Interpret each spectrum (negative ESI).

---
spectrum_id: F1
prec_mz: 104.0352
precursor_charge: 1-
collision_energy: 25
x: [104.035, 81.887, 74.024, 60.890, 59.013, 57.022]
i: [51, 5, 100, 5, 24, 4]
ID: The ion is C3H6NO3-. It comes off at 2.0 min.

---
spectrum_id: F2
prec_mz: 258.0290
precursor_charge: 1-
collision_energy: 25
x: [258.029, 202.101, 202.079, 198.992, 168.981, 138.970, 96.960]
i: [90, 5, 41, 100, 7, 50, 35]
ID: C6H12NO8S-; most likely C6H13NO8S as [M-H]-. No structure assigned. Likely class: Organooxygen compounds. It comes off at 2.1 min.
Possible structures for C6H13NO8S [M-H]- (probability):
Glucosamine 6-sulfate, NC1C(O)OC(COS(=O)(=O)O)C(O)C1O, p=0.19
NC(C=O)C(O)C(O)C(O)COS(=O)(=O)O, p=0.03
something else, p=0.78

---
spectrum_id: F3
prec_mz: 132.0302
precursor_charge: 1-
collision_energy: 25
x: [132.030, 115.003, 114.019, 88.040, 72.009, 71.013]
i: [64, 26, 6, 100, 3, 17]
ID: Aspartic acid, NC(CC(=O)O)C(=O)O; C4H7NO4, [M-H]-. No standard was run. Likely class: Carboxylic acids and derivatives. It comes off at 2.1 min.
Possible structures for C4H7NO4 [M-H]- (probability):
Aspartic acid, NC(CC(=O)O)C(=O)O, p=0.97
something else, p=0.03

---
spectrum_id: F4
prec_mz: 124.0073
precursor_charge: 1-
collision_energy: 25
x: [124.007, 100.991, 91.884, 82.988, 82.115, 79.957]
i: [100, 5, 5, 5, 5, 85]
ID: C2H6NO3S-; most likely C2H7NO3S as [M-H]-. No structure assigned. It comes off at 2.1 min.
Possible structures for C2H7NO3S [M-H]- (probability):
Taurine, NCCS(=O)(=O)O, p=0.48
something else, p=0.52

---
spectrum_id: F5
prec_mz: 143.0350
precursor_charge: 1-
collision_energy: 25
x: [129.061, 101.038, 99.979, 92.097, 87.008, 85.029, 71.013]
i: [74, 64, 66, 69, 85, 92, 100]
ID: The ion is C6H7O4-. It comes off at 2.2 min.

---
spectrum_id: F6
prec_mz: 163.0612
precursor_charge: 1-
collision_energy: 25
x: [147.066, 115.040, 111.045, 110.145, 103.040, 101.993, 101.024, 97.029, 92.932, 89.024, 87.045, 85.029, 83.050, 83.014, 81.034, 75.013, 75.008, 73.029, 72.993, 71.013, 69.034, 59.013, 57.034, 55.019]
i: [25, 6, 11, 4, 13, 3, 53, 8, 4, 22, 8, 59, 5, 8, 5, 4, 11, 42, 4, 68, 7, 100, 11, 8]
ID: The ion is C6H11O5-. Another ion of the same compound would help confirm this. It comes off at 2.4 min.

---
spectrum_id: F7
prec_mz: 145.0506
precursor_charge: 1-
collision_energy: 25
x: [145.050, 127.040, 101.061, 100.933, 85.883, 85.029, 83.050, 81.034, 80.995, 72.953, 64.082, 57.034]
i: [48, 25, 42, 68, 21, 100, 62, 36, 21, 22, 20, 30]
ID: The ion is C6H9O4-. It comes off at 2.5 min.

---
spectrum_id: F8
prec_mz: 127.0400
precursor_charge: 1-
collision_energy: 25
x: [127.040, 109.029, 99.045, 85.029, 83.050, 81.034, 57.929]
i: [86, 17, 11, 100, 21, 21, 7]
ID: The ion is C6H7O3-. It comes off at 2.5 min.

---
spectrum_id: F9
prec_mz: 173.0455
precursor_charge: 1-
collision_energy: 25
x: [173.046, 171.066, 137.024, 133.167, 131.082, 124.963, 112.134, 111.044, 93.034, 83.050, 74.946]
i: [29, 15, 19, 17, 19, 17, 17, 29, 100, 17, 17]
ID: The ion is C7H9O5-. Likely class: Organooxygen compounds. It comes off at 2.5 min.

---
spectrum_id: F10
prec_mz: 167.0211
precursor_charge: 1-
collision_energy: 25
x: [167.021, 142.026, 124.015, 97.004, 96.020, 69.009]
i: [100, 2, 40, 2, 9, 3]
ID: C5H3N4O3-; most likely C5H4N4O3 as [M-H]-. No structure assigned. Likely class: Imidazopyrimidines. It comes off at 2.8 min.
Possible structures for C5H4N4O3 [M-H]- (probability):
Uric acid, O=c1[nH]c(=O)c2[nH]c(O)nc2[nH]1, p=0.48
something else, p=0.52

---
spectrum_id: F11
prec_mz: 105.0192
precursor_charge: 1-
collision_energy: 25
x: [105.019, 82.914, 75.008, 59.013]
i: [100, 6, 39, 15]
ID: The ion is C3H5O4-. It comes off at 2.9 min.

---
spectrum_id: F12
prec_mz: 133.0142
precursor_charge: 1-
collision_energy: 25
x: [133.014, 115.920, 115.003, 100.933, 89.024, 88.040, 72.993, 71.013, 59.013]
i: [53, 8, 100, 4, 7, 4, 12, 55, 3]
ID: Peaks explained: 115.003 C4H3O4-, 71.013 C3H3O2-. The ion is C4H5O5-. Likely class: Hydroxy acids and derivatives. It comes off at 3.0 min.

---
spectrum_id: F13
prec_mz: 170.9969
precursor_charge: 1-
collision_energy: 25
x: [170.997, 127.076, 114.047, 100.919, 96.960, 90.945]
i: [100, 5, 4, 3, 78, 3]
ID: The ion is C3H7O6S-. It comes off at 3.3 min.

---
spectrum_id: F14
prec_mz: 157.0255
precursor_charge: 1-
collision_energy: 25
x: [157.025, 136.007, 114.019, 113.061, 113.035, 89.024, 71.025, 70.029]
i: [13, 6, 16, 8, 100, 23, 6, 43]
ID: The ion is C5H5N2O4-. It comes off at 3.4 min.

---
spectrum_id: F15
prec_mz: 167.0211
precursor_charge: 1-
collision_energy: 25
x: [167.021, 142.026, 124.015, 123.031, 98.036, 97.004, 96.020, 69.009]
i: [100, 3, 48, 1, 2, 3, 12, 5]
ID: Putatively Uric acid (C5H4N4O3, [M-H]-): Oc1nc(O)c2nc(O)[nH]c2n1. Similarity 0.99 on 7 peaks. It comes off at 3.6 min.

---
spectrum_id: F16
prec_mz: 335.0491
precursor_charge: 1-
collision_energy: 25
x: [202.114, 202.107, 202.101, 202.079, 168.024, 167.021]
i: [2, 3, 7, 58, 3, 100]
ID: The ion is C10H7N8O6-. Another ion of the same compound would help confirm this. It comes off at 3.6 min.

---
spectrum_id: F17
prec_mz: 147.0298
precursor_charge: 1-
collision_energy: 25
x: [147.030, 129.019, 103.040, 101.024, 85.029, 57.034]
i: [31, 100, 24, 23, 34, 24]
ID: [M-H]- of 2-Hydroxyglutaric acid (C5H8O5); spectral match. O=C(O)CCC(O)C(=O)O The isomer 3-Hydroxyglutaric acid (O=C(O)CC(O)CC(=O)O) fits about as well. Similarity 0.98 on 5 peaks. It comes off at 3.7 min.

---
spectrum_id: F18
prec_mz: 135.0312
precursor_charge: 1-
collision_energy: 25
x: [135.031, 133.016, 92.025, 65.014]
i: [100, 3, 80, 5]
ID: C5H3N4O-; most likely C5H4N4O as [M-H]-. No structure assigned. It comes off at 3.7 min.
Possible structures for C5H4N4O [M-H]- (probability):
Hypoxanthine, Oc1ncnc2nc[nH]c12, p=0.26
Allopurinol, Oc1ncnc2n[nH]cc12, p=0.16
2-Hydroxypurine, O=c1ncc2[nH]cnc2[nH]1, p=0.05
something else, p=0.53

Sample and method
Source: Homo sapiens
MS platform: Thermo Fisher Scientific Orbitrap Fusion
Study design: The study asks whether maternal vitamin D status relates to neuroactive metabolites in breast milk and in the stool of breastfed infants. Three mother-infant dyads with sufficient and three with deficient maternal serum vitamin D were compared by untargeted LC-MS/MS of milk and stool.
Preparation in this study: Milk and stool extracted with ice-cold methanol (stool in methanol:water 1:1, bead-beaten), diluted 1:10; reversed-phase Luna C18 LC, Orbitrap Fusion, positive and negative mode, 120,000 resolution.
Material: infant stool
Extract: methanol
Clinical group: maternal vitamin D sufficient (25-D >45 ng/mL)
This injection: vitamin d status: High
Title: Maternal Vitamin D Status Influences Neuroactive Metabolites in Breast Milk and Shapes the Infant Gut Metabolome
